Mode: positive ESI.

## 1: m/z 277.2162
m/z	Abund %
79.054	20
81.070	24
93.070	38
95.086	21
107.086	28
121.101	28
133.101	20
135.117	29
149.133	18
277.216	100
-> Composition C18H29O2+; not identified further. Estimated probability 1.00. Eluted at 10.9 min.
Assigned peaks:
  79.054: C6H7+
  81.070: C6H9+
  93.070: C7H9+
  95.086: C7H11+
  107.086: C8H11+
  121.101: C9H13+
  133.101: C10H13+
  135.117: C10H15+
  149.133: C11H17+
  277.216: C18H29O2+ (precursor)

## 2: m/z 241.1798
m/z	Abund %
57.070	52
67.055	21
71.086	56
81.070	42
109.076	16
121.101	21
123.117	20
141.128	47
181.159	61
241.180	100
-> Composition C14H25O3+; not identified further. Estimated probability 1.00. Eluted at 10.7 min.
Assigned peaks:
  57.070: C4H9+
  67.055: C5H7+
  71.086: C5H11+
  81.070: C6H9+
  121.101: C9H13+
  123.117: C9H15+
  141.128: C9H17O+
  181.159: C12H21O+ (loss of C2H4O2)
  241.180: C14H25O3+ (precursor)
Candidates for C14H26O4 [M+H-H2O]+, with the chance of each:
  CCCCCCCCC(=O)CCC(O)CC(=O)O (in silico): 0.09
  6-hydroxy-4-oxotetradecanoic acid, CCCCCCCCC(O)CC(=O)CCC(=O)O: 0.04
  other: 0.87

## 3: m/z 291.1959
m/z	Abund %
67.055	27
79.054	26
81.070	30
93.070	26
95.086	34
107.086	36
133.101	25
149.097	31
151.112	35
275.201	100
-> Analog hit: FA 18:2;O3 | [M+H-2H2O]+ | delta -2.0157 | -H2. Ion formula C18H27O3+. The scaffold is a hypothesis. Eluted at 10.4 min.
Assigned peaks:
  67.055: C5H7+
  79.054: C6H7+
  81.070: C6H9+
  93.070: C7H9+
  95.086: C7H11+
  107.086: C8H11+
  133.101: C10H13+
  149.097: C10H13O+
  151.112: C10H15O+

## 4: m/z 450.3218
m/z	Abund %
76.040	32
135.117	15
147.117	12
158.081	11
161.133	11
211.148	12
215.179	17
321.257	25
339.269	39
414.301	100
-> Glycoursodeoxycholic acid, CC(CCC(=O)NCC(=O)O)C1CCC2C3C(O)CC4CC(O)CCC4(C)C3CCC12C or a close isomer (C26H43NO5, [M+H]+). Likely class: Steroids and steroid derivatives. Estimated probability 0.97. Eluted at 10.7 min.
Assigned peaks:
  76.040: C2H6NO2+
  135.117: C10H15+
  147.117: C11H15+
  158.081: C7H12NO3+
  161.133: C12H17+
  211.148: C16H19+
  215.179: C16H23+
  321.257: C24H33+
  339.269: C24H35O+
  414.301: C26H40NO3+ (loss of 2 H2O)
Candidates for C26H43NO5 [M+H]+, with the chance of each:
  glycodeoxycholic acid, CC(CCC(=O)NCC(=O)O)C1CCC2C3CCC4CC(O)CCC4(C)C3CC(O)C12C: 0.30
  Glycoursodeoxycholic acid, CC(CCC(=O)NCC(=O)O)C1CCC2C3C(O)CC4CC(O)CCC4(C)C3CCC12C: 0.11
  other: 0.59

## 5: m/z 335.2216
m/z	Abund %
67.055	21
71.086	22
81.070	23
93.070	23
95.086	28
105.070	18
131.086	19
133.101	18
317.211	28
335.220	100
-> No confident match or formula. Eluted at 10.9 min.

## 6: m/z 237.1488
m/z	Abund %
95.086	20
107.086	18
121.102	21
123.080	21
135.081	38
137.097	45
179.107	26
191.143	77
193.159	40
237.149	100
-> Composition C14H21O3+; not identified further. Estimated probability 1.00. Eluted at 10.1 min.
Assigned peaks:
  95.086: C7H11+
  107.086: C8H11+
  121.102: C9H13+
  123.080: C8H11O+
  135.081: C9H11O+
  137.097: C9H13O+
  179.107: C11H15O2+ (loss of C3H6O)
  191.143: C13H19O+ (loss of CH2O2)
  193.159: C13H21O+ (loss of CO2)
  237.149: C14H21O3+ (precursor)

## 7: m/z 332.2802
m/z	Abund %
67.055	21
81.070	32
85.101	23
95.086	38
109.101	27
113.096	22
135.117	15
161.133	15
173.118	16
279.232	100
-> C18H38NO4+; most likely C18H34O4 as [M+NH4]+. No structure assigned. Estimated probability 0.95. Eluted at 10.6 min.
Assigned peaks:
  67.055: C5H7+
  81.070: C6H9+
  85.101: C6H13+
  95.086: C7H11+
  109.101: C8H13+
  113.096: C7H13O+
  135.117: C10H15+
  161.133: C12H17+
  173.118: C9H17O3+
  279.232: C18H31O2+ (loss of 2 H2O + NH3)

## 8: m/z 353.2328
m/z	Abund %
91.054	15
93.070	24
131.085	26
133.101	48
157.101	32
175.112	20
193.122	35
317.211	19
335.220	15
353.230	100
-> Unassigned. Eluted at 10.1 min.

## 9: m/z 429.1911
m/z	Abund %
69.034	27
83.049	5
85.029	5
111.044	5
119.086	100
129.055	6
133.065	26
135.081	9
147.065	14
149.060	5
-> Composition C24H29O7+; not identified further. Estimated probability 0.94. Eluted at 10.5 min.
Assigned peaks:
  69.034: C4H5O+
  83.049: C5H7O+
  85.029: C4H5O2+
  111.044: C6H7O2+
  119.086: C9H11+
  129.055: C6H9O3+
  133.065: C9H9O+
  135.081: C9H11O+
  147.065: C6H11O4+
  149.060: C9H9O2+

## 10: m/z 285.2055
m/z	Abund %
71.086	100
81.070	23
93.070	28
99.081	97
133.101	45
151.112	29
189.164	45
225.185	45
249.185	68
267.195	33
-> Composition C16H29O4+; not identified further. Estimated probability 0.99. Eluted at 10.7 min.
Assigned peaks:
  71.086: C5H11+
  81.070: C6H9+
  93.070: C7H9+
  99.081: C6H11O+
  133.101: C10H13+
  151.112: C10H15O+
  189.164: C14H21+ (loss of C2H8O4)
  225.185: C14H25O2+ (loss of C2H4O2)
  249.185: C16H25O2+ (loss of 2 H2O)
  267.195: C16H27O3+ (loss of H2O)

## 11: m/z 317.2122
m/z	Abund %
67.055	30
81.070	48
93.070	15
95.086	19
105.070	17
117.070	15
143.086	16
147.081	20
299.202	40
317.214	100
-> Unknown. Eluted at 10.8 min.

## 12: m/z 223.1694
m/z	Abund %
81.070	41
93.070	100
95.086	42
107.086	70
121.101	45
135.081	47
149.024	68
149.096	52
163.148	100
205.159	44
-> Composition C14H23O2+; not identified further. Estimated probability 1.00. Eluted at 10.6 min.
Assigned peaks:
  81.070: C6H9+
  93.070: C7H9+
  95.086: C7H11+
  107.086: C8H11+
  121.101: C9H13+
  135.081: C9H11O+ (loss of C5H12O)
  149.096: C10H13O+ (loss of C4H10O)
  163.148: C12H19+ (loss of C2H4O2)
  205.159: C14H21O+ (loss of H2O)

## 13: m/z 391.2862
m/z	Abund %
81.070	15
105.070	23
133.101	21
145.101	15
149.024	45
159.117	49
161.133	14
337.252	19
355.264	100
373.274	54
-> Composition C24H39O4+; not identified further. Estimated probability 1.00. Eluted at 10.9 min.
Assigned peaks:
  81.070: C6H9+
  105.070: C8H9+
  133.101: C10H13+
  145.101: C11H13+
  149.024: C8H5O3+
  159.117: C12H15+
  161.133: C12H17+
  337.252: C24H33O+ (loss of 3 H2O)
  355.264: C24H35O2+ (loss of 2 H2O)
  373.274: C24H37O3+ (loss of H2O)

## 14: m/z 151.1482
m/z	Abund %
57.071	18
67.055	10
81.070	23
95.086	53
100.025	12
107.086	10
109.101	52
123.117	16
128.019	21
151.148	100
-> Composition C11H19+; not identified further. Estimated probability 1.00. Eluted at 10.1 min.
Assigned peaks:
  57.071: C4H9+ (loss of C7H10)
  67.055: C5H7+ (loss of C6H12)
  81.070: C6H9+ (loss of C5H10)
  95.086: C7H11+ (loss of C4H8)
  107.086: C8H11+ (loss of C3H8)
  109.101: C8H13+ (loss of C3H6)
  123.117: C9H15+ (loss of C2H4)
  151.148: C11H19+ (precursor)

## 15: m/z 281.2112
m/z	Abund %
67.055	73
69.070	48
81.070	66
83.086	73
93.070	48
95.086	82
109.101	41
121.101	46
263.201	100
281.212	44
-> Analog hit: FA 18:2;O3 | [M+H-2H2O]+ | delta -12.0000 | -C. Ion formula C17H29O3+. The link is tentative. Eluted at 10.9 min.
Assigned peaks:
  67.055: C5H7+
  69.070: C5H9+
  81.070: C6H9+
  83.086: C6H11+
  93.070: C7H9+
  95.086: C7H11+
  109.101: C8H13+
  121.101: C9H13+
  263.201: C17H27O2+ (loss of H2O)
  281.212: C17H29O3+ (precursor)

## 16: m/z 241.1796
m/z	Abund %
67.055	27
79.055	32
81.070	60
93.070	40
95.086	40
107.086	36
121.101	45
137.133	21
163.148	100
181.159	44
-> Composition C14H25O3+; not identified further. Estimated probability 0.97. Eluted at 10.3 min.
Assigned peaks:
  67.055: C5H7+
  79.055: C6H7+
  81.070: C6H9+
  93.070: C7H9+
  95.086: C7H11+
  107.086: C8H11+
  121.101: C9H13+
  137.133: C10H17+
  163.148: C12H19+ (loss of C2H6O3)
  181.159: C12H21O+ (loss of C2H4O2)

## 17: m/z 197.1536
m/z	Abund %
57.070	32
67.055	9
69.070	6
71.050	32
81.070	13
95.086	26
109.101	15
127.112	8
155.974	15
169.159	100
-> Composition C12H21O2+; not identified further. Estimated probability 1.00. Eluted at 10.9 min.
Assigned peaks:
  57.070: C4H9+
  67.055: C5H7+
  69.070: C5H9+
  71.050: C4H7O+
  81.070: C6H9+
  95.086: C7H11+
  109.101: C8H13+ (loss of C4H8O2)
  127.112: C8H15O+ (loss of C4H6O)
  169.159: C11H21O+ (loss of CO)

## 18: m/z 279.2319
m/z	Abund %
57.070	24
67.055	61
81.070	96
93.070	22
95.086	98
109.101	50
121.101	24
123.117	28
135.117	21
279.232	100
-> Composition C18H31O2+; not identified further. Possibly formed in the source. Estimated probability 1.00. Eluted at 10.6 min.
Assigned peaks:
  57.070: C4H9+
  67.055: C5H7+
  81.070: C6H9+
  93.070: C7H9+
  95.086: C7H11+
  109.101: C8H13+
  121.101: C9H13+
  123.117: C9H15+
  135.117: C10H15+
  279.232: C18H31O2+ (precursor)

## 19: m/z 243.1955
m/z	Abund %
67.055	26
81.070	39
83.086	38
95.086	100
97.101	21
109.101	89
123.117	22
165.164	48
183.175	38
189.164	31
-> Composition C14H27O3+; not identified further. Estimated probability 1.00. Eluted at 10.9 min.
Assigned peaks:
  67.055: C5H7+
  81.070: C6H9+
  83.086: C6H11+
  95.086: C7H11+
  97.101: C7H13+
  109.101: C8H13+
  123.117: C9H15+
  165.164: C12H21+ (loss of C2H6O3)
  183.175: C12H23O+ (loss of C2H4O2)
  189.164: C14H21+ (loss of 3 H2O)
Candidates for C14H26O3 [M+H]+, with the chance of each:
  [(Z)-12-hydroxydodec-9-enyl] acetate, CC(=O)OCCCCCCCCC=CCCO: 0.15
  other: 0.85

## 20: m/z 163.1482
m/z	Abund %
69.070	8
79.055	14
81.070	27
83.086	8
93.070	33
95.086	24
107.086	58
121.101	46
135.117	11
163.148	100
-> Composition C12H19+; not identified further. Estimated probability 0.99. Eluted at 10.4 min.
Assigned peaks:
  69.070: C5H9+ (loss of C7H10)
  79.055: C6H7+ (loss of C6H12)
  81.070: C6H9+ (loss of C6H10)
  83.086: C6H11+ (loss of C6H8)
  93.070: C7H9+ (loss of C5H10)
  95.086: C7H11+ (loss of C5H8)
  107.086: C8H11+ (loss of C4H8)
  121.101: C9H13+ (loss of C3H6)
  135.117: C10H15+ (loss of C2H4)
  163.148: C12H19+ (precursor)

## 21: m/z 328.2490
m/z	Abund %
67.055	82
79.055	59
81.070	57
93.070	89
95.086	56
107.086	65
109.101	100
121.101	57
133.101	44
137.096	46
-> C18H34NO4+; most likely C18H30O4 as [M+NH4]+. No structure assigned. Estimated probability 0.96. Eluted at 10.9 min.
Assigned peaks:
  67.055: C5H7+
  79.055: C6H7+
  81.070: C6H9+
  93.070: C7H9+
  95.086: C7H11+
  107.086: C8H11+
  109.101: C8H13+
  121.101: C9H13+
  133.101: C10H13+
  137.096: C9H13O+

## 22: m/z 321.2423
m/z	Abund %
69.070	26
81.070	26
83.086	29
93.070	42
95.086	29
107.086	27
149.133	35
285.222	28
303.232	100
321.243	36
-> Composition C20H33O3+; not identified further. Estimated probability 1.00. Eluted at 10.1 min.
Assigned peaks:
  69.070: C5H9+
  81.070: C6H9+
  83.086: C6H11+
  93.070: C7H9+
  95.086: C7H11+
  107.086: C8H11+
  149.133: C11H17+
  285.222: C20H29O+ (loss of 2 H2O)
  303.232: C20H31O2+ (loss of H2O)
  321.243: C20H33O3+ (precursor)

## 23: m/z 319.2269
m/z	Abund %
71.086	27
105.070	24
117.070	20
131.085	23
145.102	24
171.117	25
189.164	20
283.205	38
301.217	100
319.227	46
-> Composition C20H31O3+; not identified further. Estimated probability 1.00. Eluted at 10.3 min.
Assigned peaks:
  71.086: C5H11+
  105.070: C8H9+
  117.070: C9H9+
  131.085: C10H11+
  145.102: C11H13+
  171.117: C13H15+
  189.164: C14H21+
  283.205: C20H27O+ (loss of 2 H2O)
  301.217: C20H29O2+ (loss of H2O)
  319.227: C20H31O3+ (precursor)

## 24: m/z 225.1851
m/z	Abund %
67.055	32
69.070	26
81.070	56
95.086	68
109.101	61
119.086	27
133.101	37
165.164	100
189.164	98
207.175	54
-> Composition C14H25O2+; not identified further. Estimated probability 1.00. Eluted at 10.8 min.
Assigned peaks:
  67.055: C5H7+
  69.070: C5H9+
  81.070: C6H9+
  95.086: C7H11+
  109.101: C8H13+
  119.086: C9H11+
  165.164: C12H21+ (loss of C2H4O2)
  189.164: C14H21+ (loss of 2 H2O)
  207.175: C14H23O+ (loss of H2O)

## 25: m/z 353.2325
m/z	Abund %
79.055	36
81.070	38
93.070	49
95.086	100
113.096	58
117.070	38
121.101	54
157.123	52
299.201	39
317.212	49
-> Composition C20H33O5+; not identified further. Estimated probability 1.00. Eluted at 10.9 min.
Assigned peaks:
  79.055: C6H7+
  81.070: C6H9+
  93.070: C7H9+
  95.086: C7H11+
  113.096: C7H13O+
  117.070: C9H9+
  121.101: C9H13+
  157.123: C9H17O2+
  299.201: C20H27O2+ (loss of 3 H2O)
  317.212: C20H29O3+ (loss of 2 H2O)
Candidates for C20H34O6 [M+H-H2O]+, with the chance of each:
  CCCCCC1OC(C(O)C=CC(O)CC=CCCCC(=O)O)CC1O: 0.06
  CCCCCC(O)C1CC(O)C(C=CC(O)CC=CCCCC(=O)O)O1: 0.04
  other: 0.90

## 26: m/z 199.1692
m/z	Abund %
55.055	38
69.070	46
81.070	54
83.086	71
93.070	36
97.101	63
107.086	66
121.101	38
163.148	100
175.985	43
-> Composition C12H23O2+; not identified further. Estimated probability 1.00. Eluted at 10.8 min.
Assigned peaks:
  55.055: C4H7+
  69.070: C5H9+
  81.070: C6H9+
  83.086: C6H11+
  93.070: C7H9+
  97.101: C7H13+
  107.086: C8H11+ (loss of C4H12O2)
  121.101: C9H13+ (loss of C3H10O2)
  163.148: C12H19+ (loss of 2 H2O)
Candidates, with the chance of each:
  5-Dodecanolide, CCCCCCCC1CCCC(=O)O1 as [M+H]+: 0.09
  3-hydroxylauric acid, CCCCCCCCCC(O)CC(=O)O as [M+H-H2O]+: 0.06
  12-Hydroxy lauric acid, O=C(O)CCCCCCCCCCCO as [M+H-H2O]+: 0.04
  other: 0.81

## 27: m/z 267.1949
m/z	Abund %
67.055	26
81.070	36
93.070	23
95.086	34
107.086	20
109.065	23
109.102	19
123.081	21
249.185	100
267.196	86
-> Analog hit: FA 18:2;O3 | [M+H-2H2O]+ | delta -26.0157 | -C2H2. Ion formula C16H27O3+. The formula is firmer than the structure. Eluted at 10.8 min.
Assigned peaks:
  67.055: C5H7+
  81.070: C6H9+
  93.070: C7H9+
  95.086: C7H11+
  107.086: C8H11+
  109.065: C7H9O+
  109.102: C8H13+
  123.081: C8H11O+
  249.185: C16H25O2+ (loss of H2O)
  267.196: C16H27O3+ (precursor)

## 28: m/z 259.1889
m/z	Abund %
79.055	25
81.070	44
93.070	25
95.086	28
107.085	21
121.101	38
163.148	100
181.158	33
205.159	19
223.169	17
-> C14H27O4+; most likely C14H26O4 as [M+H]+. No structure assigned. Estimated probability 0.91. Eluted at 10.3 min.
Assigned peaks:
  79.055: C6H7+
  81.070: C6H9+
  93.070: C7H9+
  95.086: C7H11+
  107.085: C8H11+
  121.101: C9H13+
  163.148: C12H19+ (loss of C2H8O4)
  181.158: C12H21O+ (loss of C2H6O3)
  205.159: C14H21O+ (loss of 3 H2O)
  223.169: C14H23O2+ (loss of 2 H2O)
Candidates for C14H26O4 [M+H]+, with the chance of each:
  CCCCCCCCCC(=O)CC(O)CC(=O)O (in silico): 0.17
  other: 0.83

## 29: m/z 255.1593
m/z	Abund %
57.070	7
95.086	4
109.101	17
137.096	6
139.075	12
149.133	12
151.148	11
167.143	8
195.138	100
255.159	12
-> Composition C14H23O4+; not identified further. Estimated probability 0.99. Eluted at 10.1 min.
Assigned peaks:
  57.070: C4H9+
  95.086: C7H11+
  109.101: C8H13+
  137.096: C9H13O+
  139.075: C8H11O2+
  149.133: C11H17+
  151.148: C11H19+
  167.143: C11H19O+ (loss of C3H4O3)
  195.138: C12H19O2+ (loss of C2H4O2)
  255.159: C14H23O4+ (precursor)

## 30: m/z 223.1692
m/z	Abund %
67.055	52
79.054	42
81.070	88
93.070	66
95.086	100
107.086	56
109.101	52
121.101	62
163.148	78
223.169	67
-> Composition C14H23O2+; not identified further. Estimated probability 1.00. May be an in-source fragment of scan 28. Eluted at 10.3 min.
Assigned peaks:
  67.055: C5H7+
  79.054: C6H7+
  81.070: C6H9+
  93.070: C7H9+
  95.086: C7H11+
  107.086: C8H11+
  109.101: C8H13+
  121.101: C9H13+
  163.148: C12H19+ (loss of C2H4O2)
  223.169: C14H23O2+ (precursor)

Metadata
Source: Bacteroides thetaiotaomicron
Mass spectrometer: Q Exactive
Medium: PSB
Strain: VPI-5482
Method: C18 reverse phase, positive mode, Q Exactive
Extract: C18 SPE, methanol-water (1:1)
Time: 72 h
Treatment: Beef extract
Project: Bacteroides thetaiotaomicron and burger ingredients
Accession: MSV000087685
